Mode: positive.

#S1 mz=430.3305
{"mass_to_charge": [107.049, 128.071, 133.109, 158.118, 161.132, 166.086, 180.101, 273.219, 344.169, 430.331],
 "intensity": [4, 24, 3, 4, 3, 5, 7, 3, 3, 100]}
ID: The ion is C27H44NO3+. RT = 4.2 min.
Fragment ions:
- 107.049 C7H7O+
- 128.071 C6H10NO2+
- 161.132 C12H17+
- 166.086 C9H12NO2+
- 180.101 C10H14NO2+
- 430.331 precursor

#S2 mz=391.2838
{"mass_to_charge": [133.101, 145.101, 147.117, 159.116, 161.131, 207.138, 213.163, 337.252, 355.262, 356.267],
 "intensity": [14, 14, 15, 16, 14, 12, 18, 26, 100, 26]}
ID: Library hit: cholic acid; C24H40O5; [M+H-H2O]+; CC12CCC(O)CC1CC(O)C1C2CC(O)C2(C)C(C(C)CCC(=O)O)CCC12. Ambiguous: Cygnocholic acid (CC(CCC(=O)O)C1CC(O)C2C3C(O)CC4CC(O)CCC4(C)C3CCC12C) fits too. RT = 4.6 min.
Fragment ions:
- 133.101 C10H13+
- 145.101 C11H13+
- 147.117 C11H15+
- 159.116 C12H15+
- 161.131 C12H17+
- 207.138 C13H19O2+ (C11H20O2 lost)
- 337.252 C24H33O+ (3 H2O lost)
- 355.262 C24H35O2+ (2 H2O lost)

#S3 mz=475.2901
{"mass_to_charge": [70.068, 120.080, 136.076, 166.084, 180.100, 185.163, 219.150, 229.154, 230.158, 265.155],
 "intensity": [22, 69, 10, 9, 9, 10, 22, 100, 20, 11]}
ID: Ion C25H39N4O5+, likely [M+H]+ of C25H38N4O5; structure open. RT = 3.7 min.
Possible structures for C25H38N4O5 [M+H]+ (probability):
- CCC(C)C(NC(=O)C1CCCN1C(=O)C(Cc1ccccc1)NC(=O)C(N)C(C)C)C(=O)O (in silico) (12%)
- CC(C)CC(NC(=O)C1CCCN1C(=O)C(Cc1ccccc1)NC(=O)C(N)C(C)C)C(=O)O (in silico) (5%)
- something else (83%)
Fragment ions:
- 120.080 C8H10N+
- 136.076 C8H10NO+
- 219.150 C13H19N2O+
- 229.154 C11H21N2O3+
- 265.155 C14H21N2O3+

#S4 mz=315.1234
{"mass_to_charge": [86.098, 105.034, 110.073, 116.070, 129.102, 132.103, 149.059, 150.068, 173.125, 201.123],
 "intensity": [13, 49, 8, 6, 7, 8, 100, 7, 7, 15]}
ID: Unknown. RT = 0.7 min

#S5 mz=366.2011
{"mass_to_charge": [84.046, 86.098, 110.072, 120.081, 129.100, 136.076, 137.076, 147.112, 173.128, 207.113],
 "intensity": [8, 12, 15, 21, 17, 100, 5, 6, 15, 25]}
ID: Ion C18H28N3O5+, likely [M+H]+ of C18H27N3O5; structure open. RT = 2.8 min.
Fragment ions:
- 110.072 C5H8N3+
- 120.081 C8H10N+
- 136.076 C8H10NO+
- 173.128 C8H17N2O2+ (C10H11NO3 lost)
- 207.113 C11H15N2O2+ (C7H13NO3 lost)

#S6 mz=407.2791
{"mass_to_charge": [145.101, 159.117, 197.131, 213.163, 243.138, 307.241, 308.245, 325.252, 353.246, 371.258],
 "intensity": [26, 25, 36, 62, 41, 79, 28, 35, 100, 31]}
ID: [M+H]+, C24H38O5, CC(CCC(=O)O)C1CCC2C3C(O)CC4CC(O)CCC4(C)C3CC(=O)C12C, 3-alpha-7-beta-12-keto [level 2]. RT = 4.4 min.
Fragment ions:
- 145.101 C11H13+
- 159.117 C12H15+
- 213.163 C16H21+ (C8H18O5 lost)
- 307.241 C23H31+ (CH8O5 lost)
- 325.252 C23H33O+ (CH6O4 lost)
- 353.246 C24H33O2+ (3 H2O lost)
- 371.258 C24H35O3+ (2 H2O lost)

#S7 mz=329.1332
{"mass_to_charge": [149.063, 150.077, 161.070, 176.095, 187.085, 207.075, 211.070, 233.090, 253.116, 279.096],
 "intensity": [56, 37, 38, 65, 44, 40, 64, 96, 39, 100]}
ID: Ion C14H21N2O7+, likely [M+H]+ of C14H20N2O7; structure open. RT = 2.5 min.
Possible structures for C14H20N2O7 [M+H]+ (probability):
- CC=C(NC1=C(OC)C(=NCC(=O)O)CC(O)(CO)C1)C(=O)O (21%)
- COC1=C(NC(C(=O)O)C(C)O)C=C(CO)CC1=NCC(=O)O (in silico) (7%)
- something else (72%)
Fragment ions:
- 176.095 C10H12N2O+•
- 211.070 C9H11N2O4+ (C5H10O3 lost)
- 279.096 C13H15N2O5+ (CH6O2 lost)

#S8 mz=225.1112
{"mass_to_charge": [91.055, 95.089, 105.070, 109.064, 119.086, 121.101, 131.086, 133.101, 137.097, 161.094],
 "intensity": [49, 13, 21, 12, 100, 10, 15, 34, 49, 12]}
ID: The ion is C12H17O4+. This ion alone may not settle the call. RT = 3.1 min.
Fragment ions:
- 105.070 C8H9+ (C4H8O4 lost)
- 109.064 C7H9O+ (C5H8O3 lost)
- 119.086 C9H11+ (C3H6O4 lost)
- 121.101 C9H13+ (C3H4O4 lost)
- 131.086 C10H11+ (C2H6O4 lost)
- 133.101 C10H13+ (C2H4O4 lost)
- 137.097 C9H13O+ (C3H4O3 lost)

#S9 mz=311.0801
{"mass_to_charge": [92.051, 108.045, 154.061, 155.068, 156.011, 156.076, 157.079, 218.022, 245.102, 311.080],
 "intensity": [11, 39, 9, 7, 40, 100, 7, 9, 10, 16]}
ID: The ion is C12H15N4O4S+. RT = 3.9 min.
Fragment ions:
- 108.045 C6H6NO+
- 154.061 C6H8N3O2+ (C6H7NO2S lost)
- 156.011 C6H6NO2S+ (C6H9N3O2 lost)
- 156.076 C6H10N3O2+ (C6H5NO2S lost)
- 218.022 C6H8N3O4S+ (C6H7N lost)
- 245.102 C12H13N4O2+ (H2O2S lost)
- 311.080 precursor

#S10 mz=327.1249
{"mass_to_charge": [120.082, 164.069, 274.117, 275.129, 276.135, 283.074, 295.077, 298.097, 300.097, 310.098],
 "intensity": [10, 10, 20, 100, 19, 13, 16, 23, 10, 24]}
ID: Unknown. RT = 3.3 min

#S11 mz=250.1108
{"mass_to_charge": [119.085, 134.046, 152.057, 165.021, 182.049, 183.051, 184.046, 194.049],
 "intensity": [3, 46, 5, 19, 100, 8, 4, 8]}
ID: Ion C11H16N5S+, likely [M+H]+ of C11H15N5S; structure open. RT = 4.5 min.
Possible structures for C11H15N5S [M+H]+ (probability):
- N-(3-methylbut-2-enyl)-2-methylsulfanyl-7H-purin-6-amine, CSc1nc(NCC=C(C)C)c2[nH]cnc2n1 (34%)
- something else (66%)
Fragment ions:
- 134.046 C5H4N5+ (C6H12S lost)
- 182.049 C6H8N5S+ (C5H8 lost)
- 194.049 C7H8N5S+ (C4H8 lost)

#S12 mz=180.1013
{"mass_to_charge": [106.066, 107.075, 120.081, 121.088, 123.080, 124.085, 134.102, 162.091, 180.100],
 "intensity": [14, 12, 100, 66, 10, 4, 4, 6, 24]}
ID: The ion is C10H14NO2+. Likely class: Pyridines and derivatives. RT = 4.2 min.
Fragment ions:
- 120.081 C8H10N+ (C2H4O2 lost)
- 121.088 C8H11N+•
- 123.080 C8H11O+ (C2H3NO lost)
- 162.091 C10H12NO+ (H2O lost)
- 180.100 precursor

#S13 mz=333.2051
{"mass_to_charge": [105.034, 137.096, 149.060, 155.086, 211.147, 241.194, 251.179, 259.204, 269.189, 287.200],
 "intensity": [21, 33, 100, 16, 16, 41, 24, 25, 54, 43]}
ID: Ion C20H29O4+, likely [M+H]+ of C20H28O4; structure open. RT = 3.6 min.
Fragment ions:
- 105.034 C7H5O+
- 137.096 C9H13O+ (C11H16O3 lost)
- 149.060 C9H9O2+ (C11H20O2 lost)
- 155.086 C12H11+ (C8H18O4 lost)
- 241.194 C18H25+ (C2H4O4 lost)
- 251.179 C19H23+ (CH6O4 lost)
- 269.189 C19H25O+ (CH2O2 + H2O lost)
- 287.200 C19H27O2+ (CH2O2 lost)

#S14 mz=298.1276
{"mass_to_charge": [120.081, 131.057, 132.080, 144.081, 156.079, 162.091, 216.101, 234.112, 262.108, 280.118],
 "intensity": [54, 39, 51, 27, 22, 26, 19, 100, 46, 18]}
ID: Ion C14H20NO6+, likely [M+H]+ of C14H19NO6; structure open. Likely class: Carboxylic acids and derivatives. RT = 0.7 min.
Possible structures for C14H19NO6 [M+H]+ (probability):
- O=C(O)C(Cc1ccccc1)NCC1(O)OCC(O)C1O (28%)
- O=CC(NC(Cc1ccccc1)C(=O)O)C(O)C(O)CO (in silico) (5%)
- O=C(O)C(Cc1ccccc1)N=CC(O)C(O)C(O)CO (in silico) (3%)
- something else (64%)
Fragment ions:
- 120.081 C8H10N+ (C6H10O6 lost)
- 132.080 C9H10N+ (C5H10O6 lost)
- 144.081 C10H10N+ (C4H10O6 lost)
- 162.091 C10H12NO+ (C4H8O5 lost)
- 216.101 C13H14NO2+ (CH6O4 lost)
- 234.112 C13H16NO3+ (CH2O2 + H2O lost)
- 262.108 C14H16NO4+ (2 H2O lost)
- 280.118 C14H18NO5+ (H2O lost)

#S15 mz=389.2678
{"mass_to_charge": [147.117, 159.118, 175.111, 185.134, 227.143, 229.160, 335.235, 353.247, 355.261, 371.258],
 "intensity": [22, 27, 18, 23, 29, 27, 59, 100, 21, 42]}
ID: The ion is C24H37O4+. Likely class: Steroids and steroid derivatives. RT = 4.7 min.
Fragment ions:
- 147.117 C11H15+
- 175.111 C12H15O+
- 227.143 C16H19O+ (C8H18O3 lost)
- 335.235 C24H31O+ (3 H2O lost)
- 353.247 C24H33O2+ (2 H2O lost)
- 371.258 C24H35O3+ (H2O lost)

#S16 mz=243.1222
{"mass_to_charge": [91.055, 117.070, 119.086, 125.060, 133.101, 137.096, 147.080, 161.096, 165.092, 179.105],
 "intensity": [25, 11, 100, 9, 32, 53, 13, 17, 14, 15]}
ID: Ion C12H19O5+, likely [M+H]+ of C12H18O5; structure open. RT = 3.1 min.
Fragment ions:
- 117.070 C9H9+ (C3H10O5 lost)
- 119.086 C9H11+ (C3H8O5 lost)
- 125.060 C7H9O2+ (C5H10O3 lost)
- 133.101 C10H13+ (C2H6O5 lost)
- 137.096 C9H13O+ (C3H6O4 lost)
- 147.080 C10H11O+ (C2H8O4 lost)
- 161.096 C11H13O+ (CH6O4 lost)
- 165.092 C10H13O2+ (C2H6O3 lost)

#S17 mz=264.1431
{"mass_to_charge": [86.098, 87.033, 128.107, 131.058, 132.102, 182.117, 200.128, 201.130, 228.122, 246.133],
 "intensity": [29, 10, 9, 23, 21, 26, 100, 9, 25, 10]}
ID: Level 3: related to the [M+H]+ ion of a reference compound, CC(C)(C)C(N)C(=O)OCC(=O)C(O)C(O)C(O)CO, with -CH2O (-30.0106 Da). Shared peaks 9, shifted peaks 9. That gives C11H21NO6 ([M+H]+). Treat the relationship as a lead only. RT = 0.4 min.
Fragment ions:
- 128.107 C7H14NO+ (C4H8O5 lost)
- 132.102 C6H14NO2+ (C5H8O4 lost)
- 182.117 C10H16NO2+ (CH6O4 lost)
- 200.128 C10H18NO3+ (CH2O2 + H2O lost)
- 228.122 C11H18NO4+ (2 H2O lost)
- 246.133 C11H20NO5+ (H2O lost)

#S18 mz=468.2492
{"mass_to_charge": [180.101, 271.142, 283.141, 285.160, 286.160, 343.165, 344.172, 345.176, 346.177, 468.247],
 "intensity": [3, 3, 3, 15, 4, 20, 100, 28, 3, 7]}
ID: Unassigned. RT = 3.8 min

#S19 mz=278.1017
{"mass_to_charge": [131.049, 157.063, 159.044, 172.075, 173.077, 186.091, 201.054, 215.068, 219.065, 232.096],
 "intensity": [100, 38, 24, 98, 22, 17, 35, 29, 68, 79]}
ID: The ion is C14H16NO5+. RT = 2.6 min.
Fragment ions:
- 131.049 C9H7O+ (C5H9NO4 lost)
- 159.044 C10H7O2+ (C4H9NO3 lost)
- 172.075 C11H10NO+ (C3H6O4 lost)
- 186.091 C12H12NO+ (C2H4O4 lost)
- 201.054 C12H9O3+ (C2H7NO2 lost)
- 219.065 C12H11O4+ (C2H5NO lost)
- 232.096 C13H14NO3+ (CH2O2 lost)

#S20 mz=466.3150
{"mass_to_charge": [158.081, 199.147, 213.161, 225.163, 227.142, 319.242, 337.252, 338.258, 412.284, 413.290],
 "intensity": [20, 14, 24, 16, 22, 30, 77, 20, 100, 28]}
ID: C26H43NO6, [M+H]+: glycocholic acid or an isomer (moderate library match). CC(CCC(=O)NCC(=O)O)C1CCC2C3C(O)CC4CC(O)CCC4(C)C3CC(O)C12C. RT = 4.8 min.
Fragment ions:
- 158.081 C7H12NO3+
- 225.163 C17H21+
- 227.142 C16H19O+
- 319.242 C24H31+ (C2H13NO6 lost)
- 337.252 C24H33O+ (C2H11NO5 lost)
- 412.284 C26H38NO3+ (3 H2O lost)

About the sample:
Organism: Homo sapiens
Instrument: maXis
Study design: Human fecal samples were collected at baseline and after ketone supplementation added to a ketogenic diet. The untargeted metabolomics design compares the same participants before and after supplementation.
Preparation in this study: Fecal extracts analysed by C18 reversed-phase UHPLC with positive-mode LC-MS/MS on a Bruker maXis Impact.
Time: baseline
Material: feces
Method: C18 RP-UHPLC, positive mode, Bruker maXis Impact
Treatment: baseline before ketone supplementation
Dataset: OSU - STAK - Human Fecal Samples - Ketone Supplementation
Tags: fecal, ketone, human
Accession: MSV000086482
